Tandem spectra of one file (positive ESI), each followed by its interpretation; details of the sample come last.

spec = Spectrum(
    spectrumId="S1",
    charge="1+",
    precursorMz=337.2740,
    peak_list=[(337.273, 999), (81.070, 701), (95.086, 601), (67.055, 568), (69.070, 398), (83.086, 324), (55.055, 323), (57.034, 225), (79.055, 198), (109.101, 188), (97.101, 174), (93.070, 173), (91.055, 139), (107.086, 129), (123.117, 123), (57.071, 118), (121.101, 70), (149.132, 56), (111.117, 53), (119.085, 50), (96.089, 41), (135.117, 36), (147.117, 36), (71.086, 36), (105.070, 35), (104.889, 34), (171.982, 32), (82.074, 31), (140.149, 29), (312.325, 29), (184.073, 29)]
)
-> The ion is C21H37O3+. Estimated probability 1.00. Elutes at 4.9 min.
Peaks:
55.055 C4H7+
57.034 C3H5O+
57.071 C4H9+
67.055 C5H7+
69.070 C5H9+
71.086 C5H11+
79.055 C6H7+
81.070 C6H9+
83.086 C6H11+
91.055 C7H7+
93.070 C7H9+
95.086 C7H11+
97.101 C7H13+
105.070 C8H9+
107.086 C8H11+
109.101 C8H13+
111.117 C8H15+
119.085 C9H11+
121.101 C9H13+
123.117 C9H15+
135.117 C10H15+
147.117 C11H15+ (loss of C10H22O3)
149.132 C11H17+ (loss of C10H20O3)
337.273 precursor

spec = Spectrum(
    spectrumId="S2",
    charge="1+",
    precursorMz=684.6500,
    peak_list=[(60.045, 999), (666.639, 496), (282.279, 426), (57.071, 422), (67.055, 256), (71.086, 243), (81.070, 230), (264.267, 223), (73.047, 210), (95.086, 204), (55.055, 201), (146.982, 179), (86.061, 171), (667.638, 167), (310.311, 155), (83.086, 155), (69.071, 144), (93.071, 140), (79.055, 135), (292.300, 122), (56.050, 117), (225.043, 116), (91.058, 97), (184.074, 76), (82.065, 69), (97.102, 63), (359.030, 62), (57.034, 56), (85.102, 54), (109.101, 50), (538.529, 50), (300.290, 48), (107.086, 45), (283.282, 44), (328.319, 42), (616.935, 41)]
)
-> Ion C42H86NO5+, likely [M+H]+ of C42H85NO5; structure open. Class: Sphingolipids. Estimated probability 0.91. Elutes at 4.9 min.
Peaks:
55.055 C4H7+
56.050 C3H6N+
57.034 C3H5O+
57.071 C4H9+
60.045 C2H6NO+
67.055 C5H7+
69.071 C5H9+
71.086 C5H11+
79.055 C6H7+
81.070 C6H9+
82.065 C5H8N+
83.086 C6H11+
85.102 C6H13+
86.061 C4H8NO+
93.071 C7H9+
95.086 C7H11+
97.102 C7H13+
107.086 C8H11+
109.101 C8H13+
282.279 C18H36NO+
292.300 C20H38N+
300.290 C18H38NO2+
310.311 C20H40NO+
666.639 C42H84NO4+ (loss of H2O)

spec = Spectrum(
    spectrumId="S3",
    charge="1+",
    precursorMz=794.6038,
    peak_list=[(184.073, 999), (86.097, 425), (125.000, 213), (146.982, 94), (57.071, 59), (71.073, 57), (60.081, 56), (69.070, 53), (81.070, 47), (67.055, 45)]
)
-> The ion is C44H86NNaO7P+. Another ion of the same compound would help confirm this. Estimated probability 0.93. Elutes at 4.9 min.
Peaks:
57.071 C4H9+
60.081 C3H10N+
67.055 C5H7+
69.070 C5H9+
81.070 C6H9+
86.097 C5H12N+
146.982 C2H5NaO4P+

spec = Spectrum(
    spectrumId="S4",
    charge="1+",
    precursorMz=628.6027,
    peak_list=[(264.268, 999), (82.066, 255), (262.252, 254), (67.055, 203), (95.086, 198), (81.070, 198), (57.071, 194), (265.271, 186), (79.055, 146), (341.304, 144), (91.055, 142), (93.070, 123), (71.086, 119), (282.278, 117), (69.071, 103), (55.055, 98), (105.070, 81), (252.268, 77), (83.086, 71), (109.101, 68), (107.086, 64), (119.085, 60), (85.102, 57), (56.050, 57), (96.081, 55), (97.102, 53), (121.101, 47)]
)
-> Fragments are those of a ceramide. Mass fits Cer 18:1;O2/24:2, C42H79NO3, as [M+H-H2O]+. Elutes at 4.9 min.
Peaks:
55.055 C4H7+
56.050 C3H6N+
57.071 C4H9+
67.055 C5H7+
69.071 C5H9+
71.086 C5H11+
79.055 C6H7+
81.070 C6H9+
82.066 C5H8N+
83.086 C6H11+
85.102 C6H13+
91.055 C7H7+
93.070 C7H9+
95.086 C7H11+
96.081 C6H10N+
97.102 C7H13+
105.070 C8H9+
107.086 C8H11+
109.101 C8H13+
119.085 C9H11+
121.101 C9H13+
252.268 C17H34N+
262.252 C18H32N+
264.268 C18H34N+
282.278 C18H36NO+

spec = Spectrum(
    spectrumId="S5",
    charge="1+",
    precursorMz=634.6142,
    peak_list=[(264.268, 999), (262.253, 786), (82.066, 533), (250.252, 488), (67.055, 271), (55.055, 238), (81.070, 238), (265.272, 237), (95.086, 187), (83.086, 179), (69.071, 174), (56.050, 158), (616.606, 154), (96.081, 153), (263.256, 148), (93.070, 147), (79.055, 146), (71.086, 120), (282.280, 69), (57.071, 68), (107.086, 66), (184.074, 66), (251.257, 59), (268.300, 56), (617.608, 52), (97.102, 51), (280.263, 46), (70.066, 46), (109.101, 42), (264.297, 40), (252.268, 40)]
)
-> Level 3: Cer 41:2;O2 | C41H79NO3 | [M+H]+. Elutes at 4.9 min.
Peaks:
55.055 C4H7+
56.050 C3H6N+
57.071 C4H9+
67.055 C5H7+
69.071 C5H9+
70.066 C4H8N+
71.086 C5H11+
79.055 C6H7+
81.070 C6H9+
82.066 C5H8N+
83.086 C6H11+
93.070 C7H9+
95.086 C7H11+
96.081 C6H10N+
97.102 C7H13+
107.086 C8H11+
109.101 C8H13+
250.252 C17H32N+
252.268 C17H34N+
262.253 C18H32N+
264.268 C18H34N+
268.300 C18H38N+
280.263 C18H34NO+
282.280 C18H36NO+
616.606 C41H78NO2+ (loss of H2O)

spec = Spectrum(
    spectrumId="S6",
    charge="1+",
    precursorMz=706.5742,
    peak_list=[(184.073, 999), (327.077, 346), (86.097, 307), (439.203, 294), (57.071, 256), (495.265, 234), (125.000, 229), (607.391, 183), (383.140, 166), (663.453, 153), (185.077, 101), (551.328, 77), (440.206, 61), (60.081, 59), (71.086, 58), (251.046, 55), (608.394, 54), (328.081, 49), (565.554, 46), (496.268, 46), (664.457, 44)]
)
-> Lipid: PC O-31:0 (C39H80NO7P, [M+H]+). Elutes at 5.0 min.
Peaks:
57.071 C4H9+
60.081 C3H10N+
71.086 C5H11+
86.097 C5H12N+
125.000 C2H6O4P+
184.073 C5H15NO4P+

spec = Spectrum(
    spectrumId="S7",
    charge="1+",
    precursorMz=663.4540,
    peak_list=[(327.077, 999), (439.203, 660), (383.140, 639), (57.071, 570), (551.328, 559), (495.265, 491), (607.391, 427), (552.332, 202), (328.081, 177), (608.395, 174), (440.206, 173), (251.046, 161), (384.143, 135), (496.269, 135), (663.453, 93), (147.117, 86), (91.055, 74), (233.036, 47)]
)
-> [M+H]+ of C42H63O4P. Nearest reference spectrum Tris(2,4-di-tert-butylphenyl)phosphate, CC(C)(C)c1ccc(OP(=O)(Oc2ccc(C(C)(C)C)cc2C(C)(C)C)Oc2ccc(C(C)(C)C)cc2C(C)(C)C)c(C(C)(C)C)c1; the fit is partial, so an isomer is as likely. Class: Organic acids and derivatives / Organic phosphoric acids and derivatives. Elutes at 5.0 min.
Peaks:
327.077 C18H16O4P+
383.140 C22H24O4P+
439.203 C26H32O4P+
495.265 C30H40O4P+ (loss of C12H24)
551.328 C34H48O4P+ (loss of C8H16)
607.391 C38H56O4P+ (loss of C4H8)
663.453 precursor

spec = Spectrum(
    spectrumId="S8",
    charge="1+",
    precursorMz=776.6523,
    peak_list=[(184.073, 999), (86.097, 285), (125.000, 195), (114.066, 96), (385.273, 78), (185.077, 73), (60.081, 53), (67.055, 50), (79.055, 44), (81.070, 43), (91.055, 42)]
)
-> ether phosphatidylcholine; PC O-36:0; C44H90NO7P; [M+H]+. Elutes at 5.0 min.
Peaks:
60.081 C3H10N+
67.055 C5H7+
79.055 C6H7+
81.070 C6H9+
86.097 C5H12N+
91.055 C7H7+
125.000 C2H6O4P+
184.073 C5H15NO4P+

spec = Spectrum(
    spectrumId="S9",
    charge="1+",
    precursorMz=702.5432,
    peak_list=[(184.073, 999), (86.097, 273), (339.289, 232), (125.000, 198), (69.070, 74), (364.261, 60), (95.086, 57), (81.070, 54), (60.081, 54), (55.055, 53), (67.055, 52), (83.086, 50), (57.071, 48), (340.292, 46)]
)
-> The ion is C39H77NO7P+. Class: Glycerophospholipids. Estimated probability 0.97. Elutes at 5.0 min.
Peaks:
55.055 C4H7+
57.071 C4H9+
60.081 C3H10N+
67.055 C5H7+
69.070 C5H9+
81.070 C6H9+
83.086 C6H11+
86.097 C5H12N+
95.086 C7H11+
125.000 C2H6O4P+
184.073 C5H15NO4P+
339.289 C21H39O3+
364.261 C18H39NO4P+

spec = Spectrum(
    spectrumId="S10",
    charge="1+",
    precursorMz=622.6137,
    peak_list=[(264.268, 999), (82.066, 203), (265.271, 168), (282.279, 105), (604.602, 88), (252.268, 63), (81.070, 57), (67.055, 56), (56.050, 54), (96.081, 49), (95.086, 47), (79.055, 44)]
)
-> Lipid: Cer 18:1;O2/22:0 (C40H79NO3, [M+H]+). Elutes at 5.0 min.
Peaks:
56.050 C3H6N+
67.055 C5H7+
79.055 C6H7+
81.070 C6H9+
82.066 C5H8N+
95.086 C7H11+
96.081 C6H10N+
252.268 C17H34N+
264.268 C18H34N+
282.279 C18H36NO+
604.602 C40H78NO2+ (loss of H2O)

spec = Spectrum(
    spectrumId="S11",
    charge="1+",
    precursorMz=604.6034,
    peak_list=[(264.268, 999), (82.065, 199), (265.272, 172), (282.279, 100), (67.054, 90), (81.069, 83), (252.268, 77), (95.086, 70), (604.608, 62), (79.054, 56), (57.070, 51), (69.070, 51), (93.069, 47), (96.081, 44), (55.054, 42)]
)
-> Level 3: Cer 18:1;O2/22:0 | C40H79NO3 | [M+H-H2O]+. Elutes at 5.0 min.
Peaks:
55.054 C4H7+
57.070 C4H9+
67.054 C5H7+
69.070 C5H9+
79.054 C6H7+
81.069 C6H9+
82.065 C5H8N+
93.069 C7H9+
95.086 C7H11+
96.081 C6H10N+
252.268 C17H34N+
264.268 C18H34N+
282.279 C18H36NO+
604.608 precursor

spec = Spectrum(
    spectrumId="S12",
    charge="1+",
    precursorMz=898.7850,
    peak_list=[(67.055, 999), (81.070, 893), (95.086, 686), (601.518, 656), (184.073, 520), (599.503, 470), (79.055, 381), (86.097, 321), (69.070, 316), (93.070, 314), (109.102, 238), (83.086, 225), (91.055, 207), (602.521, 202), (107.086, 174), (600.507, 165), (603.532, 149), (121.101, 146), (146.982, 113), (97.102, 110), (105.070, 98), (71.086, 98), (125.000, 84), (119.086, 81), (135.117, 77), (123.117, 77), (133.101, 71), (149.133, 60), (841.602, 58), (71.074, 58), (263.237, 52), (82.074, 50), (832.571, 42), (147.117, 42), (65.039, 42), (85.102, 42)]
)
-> Precursor ion composition C57H104NO6+; no structure assigned. Elutes at 5.1 min.
Peaks:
65.039 C5H5+
67.055 C5H7+
69.070 C5H9+
71.086 C5H11+
79.055 C6H7+
81.070 C6H9+
83.086 C6H11+
85.102 C6H13+
86.097 C5H12N+
91.055 C7H7+
93.070 C7H9+
95.086 C7H11+
97.102 C7H13+
105.070 C8H9+
107.086 C8H11+
109.102 C8H13+
119.086 C9H11+
121.101 C9H13+
123.117 C9H15+
133.101 C10H13+
135.117 C10H15+
147.117 C11H15+
149.133 C11H17+
184.073 C9H12O4+•
263.237 C18H31O+
599.503 C39H67O4+
601.518 C39H69O4+

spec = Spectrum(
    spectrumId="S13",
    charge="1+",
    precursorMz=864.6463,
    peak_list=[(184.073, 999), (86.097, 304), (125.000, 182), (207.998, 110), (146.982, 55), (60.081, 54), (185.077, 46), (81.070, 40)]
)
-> Ion C50H91NO8P+, likely [M+H]+ of C50H90NO8P; structure open. Class: Glycerophospholipids. Estimated probability 0.97. Elutes at 5.1 min.
Peaks:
60.081 C3H10N+
81.070 C6H9+
86.097 C5H12N+
125.000 C2H6O4P+
184.073 C5H15NO4P+

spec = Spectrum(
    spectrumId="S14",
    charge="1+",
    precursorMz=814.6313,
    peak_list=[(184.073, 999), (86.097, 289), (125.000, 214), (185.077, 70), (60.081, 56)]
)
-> [M+H]+ of PC 38:2, C46H88NO8P (rule-based lipid annotation). Elutes at 5.1 min.
Peaks:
60.081 C3H10N+
86.097 C5H12N+
125.000 C2H6O4P+
184.073 C5H15NO4P+

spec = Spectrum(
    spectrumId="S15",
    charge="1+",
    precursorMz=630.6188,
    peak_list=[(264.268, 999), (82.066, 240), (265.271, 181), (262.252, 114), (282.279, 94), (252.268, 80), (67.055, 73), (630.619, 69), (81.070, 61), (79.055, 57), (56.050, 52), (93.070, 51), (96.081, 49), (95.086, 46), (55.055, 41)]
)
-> [M+H-H2O]+ of Cer 18:1;O2/24:1, C42H81NO3 (rule-based lipid annotation). Elutes at 5.1 min.
Peaks:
55.055 C4H7+
56.050 C3H6N+
67.055 C5H7+
79.055 C6H7+
81.070 C6H9+
82.066 C5H8N+
93.070 C7H9+
95.086 C7H11+
96.081 C6H10N+
252.268 C17H34N+
262.252 C18H32N+
264.268 C18H34N+
282.279 C18H36NO+
630.619 precursor

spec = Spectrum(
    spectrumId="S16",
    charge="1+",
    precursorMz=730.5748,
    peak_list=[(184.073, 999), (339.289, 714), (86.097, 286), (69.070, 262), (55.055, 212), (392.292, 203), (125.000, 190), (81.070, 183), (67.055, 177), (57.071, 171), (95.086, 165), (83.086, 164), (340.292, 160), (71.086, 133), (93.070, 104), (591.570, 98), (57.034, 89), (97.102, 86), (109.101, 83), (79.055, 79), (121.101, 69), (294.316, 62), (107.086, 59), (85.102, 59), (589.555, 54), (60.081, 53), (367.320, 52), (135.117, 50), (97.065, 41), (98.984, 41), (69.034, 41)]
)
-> The ion is C41H81NO7P+. Class: Glycerophospholipids. Estimated probability 0.99. Elutes at 5.1 min.
Peaks:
55.055 C4H7+
57.034 C3H5O+
57.071 C4H9+
60.081 C3H10N+
67.055 C5H7+
69.034 C4H5O+
69.070 C5H9+
71.086 C5H11+
79.055 C6H7+
81.070 C6H9+
83.086 C6H11+
85.102 C6H13+
86.097 C5H12N+
93.070 C7H9+
95.086 C7H11+
97.065 C6H9O+
97.102 C7H13+
98.984 H4O4P+
107.086 C8H11+
109.101 C8H13+
121.101 C9H13+
125.000 C2H6O4P+
135.117 C10H15+
184.073 C5H15NO4P+
294.316 C20H40N+
339.289 C21H39O3+
367.320 C23H43O3+
392.292 C20H43NO4P+
589.555 C39H73O3+ (loss of C2H8NO4P)
591.570 C39H75O3+ (loss of C2H6NO4P)

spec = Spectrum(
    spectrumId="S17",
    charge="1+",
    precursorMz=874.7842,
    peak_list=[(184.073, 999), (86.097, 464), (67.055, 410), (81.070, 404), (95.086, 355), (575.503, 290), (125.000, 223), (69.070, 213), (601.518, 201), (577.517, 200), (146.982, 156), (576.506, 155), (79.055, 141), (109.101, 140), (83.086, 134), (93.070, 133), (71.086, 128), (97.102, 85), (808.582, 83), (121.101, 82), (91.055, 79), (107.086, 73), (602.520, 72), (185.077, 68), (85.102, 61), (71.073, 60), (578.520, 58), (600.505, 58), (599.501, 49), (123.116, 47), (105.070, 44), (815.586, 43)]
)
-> Precursor ion composition C55H104NO6+; no structure assigned. Elutes at 5.1 min.
Peaks:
67.055 C5H7+
69.070 C5H9+
71.086 C5H11+
79.055 C6H7+
81.070 C6H9+
83.086 C6H11+
85.102 C6H13+
86.097 C5H12N+
91.055 C7H7+
93.070 C7H9+
95.086 C7H11+
97.102 C7H13+
105.070 C8H9+
107.086 C8H11+
109.101 C8H13+
121.101 C9H13+
123.116 C9H15+
184.073 C9H12O4+•
575.503 C37H67O4+
601.518 C39H69O4+

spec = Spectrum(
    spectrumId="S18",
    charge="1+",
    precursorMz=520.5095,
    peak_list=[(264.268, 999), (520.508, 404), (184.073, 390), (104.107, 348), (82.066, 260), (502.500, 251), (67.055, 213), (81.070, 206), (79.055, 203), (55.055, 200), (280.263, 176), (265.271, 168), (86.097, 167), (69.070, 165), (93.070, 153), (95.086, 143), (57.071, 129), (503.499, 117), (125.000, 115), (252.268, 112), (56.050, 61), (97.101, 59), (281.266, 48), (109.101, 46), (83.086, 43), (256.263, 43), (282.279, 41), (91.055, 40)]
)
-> Lipid: Cer 18:1;O2/16:0 (C34H67NO3, [M+H-H2O]+). Double-bond positions are not determined. Elutes at 5.2 min.
Peaks:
55.055 C4H7+
56.050 C3H6N+
57.071 C4H9+
67.055 C5H7+
69.070 C5H9+
79.055 C6H7+
81.070 C6H9+
82.066 C5H8N+
83.086 C6H11+
91.055 C7H7+
93.070 C7H9+
95.086 C7H11+
97.101 C7H13+
109.101 C8H13+
256.263 C16H34NO+
264.268 C18H34N+
280.263 C18H34NO+
282.279 C18H36NO+
502.500 C34H64NO+ (loss of H2O)
520.508 precursor

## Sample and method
Organism or sample type: Mus musculus
Acquired on: Q Exactive Plus
Study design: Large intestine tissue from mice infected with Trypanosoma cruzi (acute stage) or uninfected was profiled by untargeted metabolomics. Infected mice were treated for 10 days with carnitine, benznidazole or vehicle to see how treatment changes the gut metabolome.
Time: 10 days of treatment
Health: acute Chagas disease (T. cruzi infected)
Intestine segment position: A
Treatment: vehicle
Material: large intestine tissue
Data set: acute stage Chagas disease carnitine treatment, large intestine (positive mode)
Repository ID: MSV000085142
